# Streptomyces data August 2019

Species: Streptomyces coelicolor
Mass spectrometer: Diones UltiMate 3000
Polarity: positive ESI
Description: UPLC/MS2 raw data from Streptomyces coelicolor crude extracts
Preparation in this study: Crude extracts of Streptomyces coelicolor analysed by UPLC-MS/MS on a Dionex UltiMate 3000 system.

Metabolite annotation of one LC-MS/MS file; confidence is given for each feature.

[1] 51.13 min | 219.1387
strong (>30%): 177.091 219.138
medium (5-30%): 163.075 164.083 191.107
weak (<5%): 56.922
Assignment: The ion is C14H19O2+. (p = 0.99).
Peak formulas, by exact mass: 163.075 = C10H11O2+ (C4H8 lost) | 164.083 = C10H12O2+• | 177.091 = C11H13O2+ (C3H6 lost) | 191.107 = C12H15O2+ (C2H4 lost) | 219.138 = C14H19O2+ precursor

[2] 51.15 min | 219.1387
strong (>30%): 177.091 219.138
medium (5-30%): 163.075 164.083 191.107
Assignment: The ion is C14H19O2+. (p = 0.99).
Peak formulas, by exact mass: 163.075 = C10H11O2+ (C4H8 lost) | 164.083 = C10H12O2+• | 177.091 = C11H13O2+ (C3H6 lost) | 191.107 = C12H15O2+ (C2H4 lost) | 219.138 = C14H19O2+ precursor

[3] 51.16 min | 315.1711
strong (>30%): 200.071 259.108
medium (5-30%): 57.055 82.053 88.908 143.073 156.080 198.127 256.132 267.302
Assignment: Ion C18H23N2O3+, likely [M+H]+ of C18H22N2O3; structure open. (p = 0.98).
Peak formulas, by exact mass: 143.073 = C10H9N+• | 156.080 = C11H10N+ (C7H13NO3 lost) | 198.127 = C14H16N+ (C4H7NO3 lost) | 200.071 = C12H10NO2+ (C6H13NO lost) | 259.108 = C14H15N2O3+ (C4H8 lost)
Candidates for C18H22N2O3 [M+H]+, with the chance of each: CC(=O)NC(Cc1c[nH]c2c(CC=C(C)C)cccc12)C(=O)O (in silico) (6%) | CC(=O)NC(Cc1c[nH]c2cc(CC=C(C)C)ccc12)C(=O)O (5%) | not listed (89%)

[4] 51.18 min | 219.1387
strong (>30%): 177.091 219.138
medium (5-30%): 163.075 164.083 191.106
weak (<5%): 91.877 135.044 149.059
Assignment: The ion is C14H19O2+. (p = 0.99).
Peak formulas, by exact mass: 163.075 = C10H11O2+ (C4H8 lost) | 164.083 = C10H12O2+• | 177.091 = C11H13O2+ (C3H6 lost) | 191.106 = C12H15O2+ (C2H4 lost) | 219.138 = C14H19O2+ precursor
Candidates for C14H18O2 [M+H]+, with the chance of each: 2,2,7,7-tetramethyl-3,6-dihydrofuro[3,2-g][1]benzofuran, CC1(C)Cc2ccc3c(c2O1)OC(C)(C)C3 (24%) | 2,2-dimethyl-7-(2-methylprop-2-enoxy)-3H-1-benzofuran, C=C(C)COc1cccc2c1OC(C)(C)C2 (17%) | not listed (59%)

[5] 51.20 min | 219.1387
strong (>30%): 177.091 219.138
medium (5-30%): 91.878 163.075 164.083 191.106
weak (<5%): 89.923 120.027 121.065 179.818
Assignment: The ion is C14H19O2+. (p = 0.99).
Peak formulas, by exact mass: 121.065 = C8H9O+ (C6H10O lost) | 163.075 = C10H11O2+ (C4H8 lost) | 164.083 = C10H12O2+• | 177.091 = C11H13O2+ (C3H6 lost) | 191.106 = C12H15O2+ (C2H4 lost) | 219.138 = C14H19O2+ precursor
Candidates for C14H18O2 [M+H]+, with the chance of each: 2,2,7,7-tetramethyl-3,6-dihydrofuro[3,2-g][1]benzofuran, CC1(C)Cc2ccc3c(c2O1)OC(C)(C)C3 (24%) | 2,2-dimethyl-7-(2-methylprop-2-enoxy)-3H-1-benzofuran, C=C(C)COc1cccc2c1OC(C)(C)C2 (17%) | not listed (59%)

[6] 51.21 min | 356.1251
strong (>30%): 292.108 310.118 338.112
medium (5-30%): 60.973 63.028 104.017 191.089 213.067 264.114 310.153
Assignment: Ion C18H18N3O5+, likely [M+H]+ of C18H17N3O5; structure open. (p = 0.97).
Peak formulas, by exact mass: 213.067 = C12H9N2O2+ (C6H9NO3 lost) | 264.114 = C16H14N3O+ (C2H4O4 lost) | 292.108 = C17H14N3O2+ (CH2O2 + H2O lost) | 310.118 = C17H16N3O3+ (CH2O2 lost)

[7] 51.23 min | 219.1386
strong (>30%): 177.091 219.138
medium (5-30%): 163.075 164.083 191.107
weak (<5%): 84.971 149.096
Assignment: The ion is C14H19O2+. (p = 0.99).
Peak formulas, by exact mass: 163.075 = C10H11O2+ (C4H8 lost) | 164.083 = C10H12O2+• | 177.091 = C11H13O2+ (C3H6 lost) | 191.107 = C12H15O2+ (C2H4 lost) | 219.138 = C14H19O2+ precursor
Candidates for C14H18O2 [M+H]+, with the chance of each: 2,2,7,7-tetramethyl-3,6-dihydrofuro[3,2-g][1]benzofuran, CC1(C)Cc2ccc3c(c2O1)OC(C)(C)C3 (24%) | 2,2-dimethyl-7-(2-methylprop-2-enoxy)-3H-1-benzofuran, C=C(C)COc1cccc2c1OC(C)(C)C2 (17%) | not listed (59%)

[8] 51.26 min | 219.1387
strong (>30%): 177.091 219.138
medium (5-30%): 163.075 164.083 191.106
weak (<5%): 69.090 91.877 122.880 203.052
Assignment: The ion is C14H19O2+. (p = 0.99).
Peak formulas, by exact mass: 163.075 = C10H11O2+ (C4H8 lost) | 164.083 = C10H12O2+• | 177.091 = C11H13O2+ (C3H6 lost) | 191.106 = C12H15O2+ (C2H4 lost) | 219.138 = C14H19O2+ precursor

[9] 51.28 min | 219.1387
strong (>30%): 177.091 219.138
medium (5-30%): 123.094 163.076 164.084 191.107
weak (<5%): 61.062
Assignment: The ion is C14H19O2+. (p = 0.99).
Peak formulas, by exact mass: 163.076 = C10H11O2+ (C4H8 lost) | 164.084 = C10H12O2+• | 177.091 = C11H13O2+ (C3H6 lost) | 191.107 = C12H15O2+ (C2H4 lost) | 219.138 = C14H19O2+ precursor
Candidates for C14H18O2 [M+H]+, with the chance of each: 2,2,7,7-tetramethyl-3,6-dihydrofuro[3,2-g][1]benzofuran, CC1(C)Cc2ccc3c(c2O1)OC(C)(C)C3 (24%) | 2,2-dimethyl-7-(2-methylprop-2-enoxy)-3H-1-benzofuran, C=C(C)COc1cccc2c1OC(C)(C)C2 (17%) | not listed (59%)

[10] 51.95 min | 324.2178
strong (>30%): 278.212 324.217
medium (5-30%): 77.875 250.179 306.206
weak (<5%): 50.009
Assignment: Ion C18H30NO4+, likely [M+H]+ of C18H29NO4; structure open. (p = 0.72).
Peak formulas, by exact mass: 278.212 = C17H28NO2+ (CH2O2 lost) | 306.206 = C18H28NO3+ (H2O lost) | 324.217 = C18H30NO4+ precursor
Candidates for C18H29NO4 [M+H]+, with the chance of each: JA-L-Ile, CCC=CCC1C(=O)CCC1CC(=O)NC(C(=O)O)C(C)CC (47%) | CCC=CCC1C(=O)CCC1CC(=O)NC(CC(C)C)C(=O)O (10%) | O=C(O)C(O)C1(CN2CC3(CCCCC3)CC2=O)CCCCC1 (in silico) (3%) | not listed (40%)

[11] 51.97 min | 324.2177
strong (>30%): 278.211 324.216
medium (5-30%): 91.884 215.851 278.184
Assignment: The ion is C18H30NO4+. (p = 0.97).
Peak formulas, by exact mass: 278.211 = C17H28NO2+ (CH2O2 lost) | 324.216 = C18H30NO4+ precursor
Candidates for C18H29NO4 [M+H]+, with the chance of each: JA-L-Ile, CCC=CCC1C(=O)CCC1CC(=O)NC(C(=O)O)C(C)CC (28%) | not listed (72%)

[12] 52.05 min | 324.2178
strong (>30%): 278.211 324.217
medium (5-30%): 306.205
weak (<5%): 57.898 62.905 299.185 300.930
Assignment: The ion is C18H30NO4+. (p = 0.92).
Peak formulas, by exact mass: 278.211 = C17H28NO2+ (CH2O2 lost) | 324.217 = C18H30NO4+ precursor
Candidates for C18H29NO4 [M+H]+, with the chance of each: JA-L-Ile, CCC=CCC1C(=O)CCC1CC(=O)NC(C(=O)O)C(C)CC (49%) | CCC=CCC1C(=O)CCC1CC(=O)NC(CC(C)C)C(=O)O (8%) | not listed (43%)

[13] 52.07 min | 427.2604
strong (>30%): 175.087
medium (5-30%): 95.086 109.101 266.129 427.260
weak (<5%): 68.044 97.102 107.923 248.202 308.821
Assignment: The ion is C25H35N2O4+. (p = 0.98).
Peak formulas, by exact mass: 95.086 = C7H11+ | 97.102 = C7H13+ | 109.101 = C8H13+ | 175.087 = C10H11N2O+ | 248.202 = C16H26NO+ (C9H9NO3 lost) | 427.260 = C25H35N2O4+ precursor

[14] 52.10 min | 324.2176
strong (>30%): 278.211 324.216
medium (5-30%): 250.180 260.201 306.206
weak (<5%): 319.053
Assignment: The ion is C18H30NO4+. (p = 1.00).
Peak formulas, by exact mass: 250.180 = C15H24NO2+ (C3H6O2 lost) | 260.201 = C17H26NO+ (CH2O2 + H2O lost) | 278.211 = C17H28NO2+ (CH2O2 lost) | 306.206 = C18H28NO3+ (H2O lost) | 324.216 = C18H30NO4+ precursor

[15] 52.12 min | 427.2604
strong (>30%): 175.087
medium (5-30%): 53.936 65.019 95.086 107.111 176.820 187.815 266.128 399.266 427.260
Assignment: The ion is C25H35N2O4+. (p = 0.98).
Peak formulas, by exact mass: 95.086 = C7H11+ | 175.087 = C10H11N2O+ | 399.266 = C24H35N2O3+ (CO lost) | 427.260 = C25H35N2O4+ precursor

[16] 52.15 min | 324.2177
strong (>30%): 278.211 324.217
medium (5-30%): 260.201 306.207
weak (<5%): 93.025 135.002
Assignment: The ion is C18H30NO4+. (p = 1.00).
Peak formulas, by exact mass: 260.201 = C17H26NO+ (CH2O2 + H2O lost) | 278.211 = C17H28NO2+ (CH2O2 lost) | 306.207 = C18H28NO3+ (H2O lost) | 324.217 = C18H30NO4+ precursor

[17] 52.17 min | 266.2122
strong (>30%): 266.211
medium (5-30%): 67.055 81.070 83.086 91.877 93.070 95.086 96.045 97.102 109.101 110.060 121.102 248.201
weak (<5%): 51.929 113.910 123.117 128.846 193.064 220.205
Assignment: The ion is C16H28NO2+. (p = 0.98).
Peak formulas, by exact mass: 67.055 = C5H7+ (C11H21NO2 lost) | 81.070 = C6H9+ (C10H19NO2 lost) | 83.086 = C6H11+ (C10H17NO2 lost) | 93.070 = C7H9+ (C9H19NO2 lost) | 95.086 = C7H11+ (C9H17NO2 lost) | 96.045 = C5H6NO+ (C11H22O lost) | 97.102 = C7H13+ (C9H15NO2 lost) | 109.101 = C8H13+ (C8H15NO2 lost) | 110.060 = C6H8NO+ (C10H20O lost) | 121.102 = C9H13+ (C7H15NO2 lost) | 123.117 = C9H15+ (C7H13NO2 lost) | 248.201 = C16H26NO+ (H2O lost) | 266.211 = C16H28NO2+ precursor

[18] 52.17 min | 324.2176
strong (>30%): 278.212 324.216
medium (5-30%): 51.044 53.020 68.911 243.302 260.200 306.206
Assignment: The ion is C18H30NO4+. (p = 1.00).
Peak formulas, by exact mass: 278.212 = C17H28NO2+ (CH2O2 lost) | 306.206 = C18H28NO3+ (H2O lost) | 324.216 = C18H30NO4+ precursor

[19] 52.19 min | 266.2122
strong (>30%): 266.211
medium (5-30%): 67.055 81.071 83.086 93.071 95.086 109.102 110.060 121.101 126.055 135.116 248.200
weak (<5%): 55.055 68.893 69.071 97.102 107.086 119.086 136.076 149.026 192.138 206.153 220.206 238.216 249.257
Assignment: The ion is C16H28NO2+. (p = 1.00).
Peak formulas, by exact mass: 55.055 = C4H7+ | 67.055 = C5H7+ (C11H21NO2 lost) | 69.071 = C5H9+ (C11H19NO2 lost) | 81.071 = C6H9+ (C10H19NO2 lost) | 83.086 = C6H11+ (C10H17NO2 lost) | 93.071 = C7H9+ (C9H19NO2 lost) | 95.086 = C7H11+ (C9H17NO2 lost) | 97.102 = C7H13+ (C9H15NO2 lost) | 107.086 = C8H11+ (C8H17NO2 lost) | 109.102 = C8H13+ (C8H15NO2 lost) | 110.060 = C6H8NO+ (C10H20O lost) | 119.086 = C9H11+ (C7H17NO2 lost) | 121.101 = C9H13+ (C7H15NO2 lost) | 126.055 = C6H8NO2+ (C10H20 lost) | 135.116 = C10H15+ (C6H13NO2 lost) | 136.076 = C8H10NO+ (C8H18O lost) | 192.138 = C12H18NO+ (C4H10O lost) | 220.206 = C15H26N+ (CH2O2 lost) | 238.216 = C15H28NO+ (CO lost) | 248.200 = C16H26NO+ (H2O lost) | 266.211 = C16H28NO2+ precursor

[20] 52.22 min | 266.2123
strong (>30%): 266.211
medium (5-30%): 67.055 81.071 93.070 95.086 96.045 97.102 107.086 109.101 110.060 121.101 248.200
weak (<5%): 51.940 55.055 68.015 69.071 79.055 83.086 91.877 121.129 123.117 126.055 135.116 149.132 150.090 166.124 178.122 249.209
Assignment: The ion is C16H28NO2+. (p = 1.00).
Peak formulas, by exact mass: 55.055 = C4H7+ | 67.055 = C5H7+ (C11H21NO2 lost) | 69.071 = C5H9+ (C11H19NO2 lost) | 79.055 = C6H7+ (C10H21NO2 lost) | 81.071 = C6H9+ (C10H19NO2 lost) | 83.086 = C6H11+ (C10H17NO2 lost) | 93.070 = C7H9+ (C9H19NO2 lost) | 95.086 = C7H11+ (C9H17NO2 lost) | 96.045 = C5H6NO+ (C11H22O lost) | 97.102 = C7H13+ (C9H15NO2 lost) | 107.086 = C8H11+ (C8H17NO2 lost) | 109.101 = C8H13+ (C8H15NO2 lost) | 110.060 = C6H8NO+ (C10H20O lost) | 121.101 = C9H13+ (C7H15NO2 lost) | 123.117 = C9H15+ (C7H13NO2 lost) | 126.055 = C6H8NO2+ (C10H20 lost) | 135.116 = C10H15+ (C6H13NO2 lost) | 149.132 = C11H17+ (C5H11NO2 lost) | 178.122 = C11H16NO+ (C5H12O lost) | 248.200 = C16H26NO+ (H2O lost) | 249.209 = C16H27NO+• | 266.211 = C16H28NO2+ precursor

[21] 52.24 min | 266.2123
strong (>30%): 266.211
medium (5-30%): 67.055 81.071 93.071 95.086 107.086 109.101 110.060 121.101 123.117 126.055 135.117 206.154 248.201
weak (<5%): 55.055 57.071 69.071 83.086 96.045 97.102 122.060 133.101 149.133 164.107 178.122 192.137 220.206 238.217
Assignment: The ion is C16H28NO2+. (p = 1.00).
Peak formulas, by exact mass: 57.071 = C4H9+ | 67.055 = C5H7+ (C11H21NO2 lost) | 69.071 = C5H9+ (C11H19NO2 lost) | 81.071 = C6H9+ (C10H19NO2 lost) | 83.086 = C6H11+ (C10H17NO2 lost) | 93.071 = C7H9+ (C9H19NO2 lost) | 95.086 = C7H11+ (C9H17NO2 lost) | 96.045 = C5H6NO+ (C11H22O lost) | 97.102 = C7H13+ (C9H15NO2 lost) | 107.086 = C8H11+ (C8H17NO2 lost) | 109.101 = C8H13+ (C8H15NO2 lost) | 110.060 = C6H8NO+ (C10H20O lost) | 121.101 = C9H13+ (C7H15NO2 lost) | 122.060 = C7H8NO+ (C9H20O lost) | 123.117 = C9H15+ (C7H13NO2 lost) | 126.055 = C6H8NO2+ (C10H20 lost) | 133.101 = C10H13+ (C6H15NO2 lost) | 135.117 = C10H15+ (C6H13NO2 lost) | 149.133 = C11H17+ (C5H11NO2 lost) | 164.107 = C10H14NO+ (C6H14O lost) | 178.122 = C11H16NO+ (C5H12O lost) | 206.154 = C13H20NO+ (C3H8O lost) | 220.206 = C15H26N+ (CH2O2 lost) | 238.217 = C15H28NO+ (CO lost) | 248.201 = C16H26NO+ (H2O lost) | 266.211 = C16H28NO2+ precursor

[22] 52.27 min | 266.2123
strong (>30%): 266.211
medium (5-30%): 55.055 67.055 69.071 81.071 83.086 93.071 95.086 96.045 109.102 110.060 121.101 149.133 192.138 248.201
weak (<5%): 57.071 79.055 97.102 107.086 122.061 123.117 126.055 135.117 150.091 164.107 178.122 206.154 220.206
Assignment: The ion is C16H28NO2+. (p = 1.00).
Peak formulas, by exact mass: 55.055 = C4H7+ | 57.071 = C4H9+ | 67.055 = C5H7+ (C11H21NO2 lost) | 69.071 = C5H9+ (C11H19NO2 lost) | 79.055 = C6H7+ (C10H21NO2 lost) | 81.071 = C6H9+ (C10H19NO2 lost) | 83.086 = C6H11+ (C10H17NO2 lost) | 93.071 = C7H9+ (C9H19NO2 lost) | 95.086 = C7H11+ (C9H17NO2 lost) | 96.045 = C5H6NO+ (C11H22O lost) | 97.102 = C7H13+ (C9H15NO2 lost) | 107.086 = C8H11+ (C8H17NO2 lost) | 109.102 = C8H13+ (C8H15NO2 lost) | 110.060 = C6H8NO+ (C10H20O lost) | 121.101 = C9H13+ (C7H15NO2 lost) | 122.061 = C7H8NO+ (C9H20O lost) | 123.117 = C9H15+ (C7H13NO2 lost) | 126.055 = C6H8NO2+ (C10H20 lost) | 135.117 = C10H15+ (C6H13NO2 lost) | 149.133 = C11H17+ (C5H11NO2 lost) | 150.091 = C9H12NO+ (C7H16O lost) | 164.107 = C10H14NO+ (C6H14O lost) | 178.122 = C11H16NO+ (C5H12O lost) | 192.138 = C12H18NO+ (C4H10O lost) | 206.154 = C13H20NO+ (C3H8O lost) | 220.206 = C15H26N+ (CH2O2 lost) | 248.201 = C16H26NO+ (H2O lost) | 266.211 = C16H28NO2+ precursor
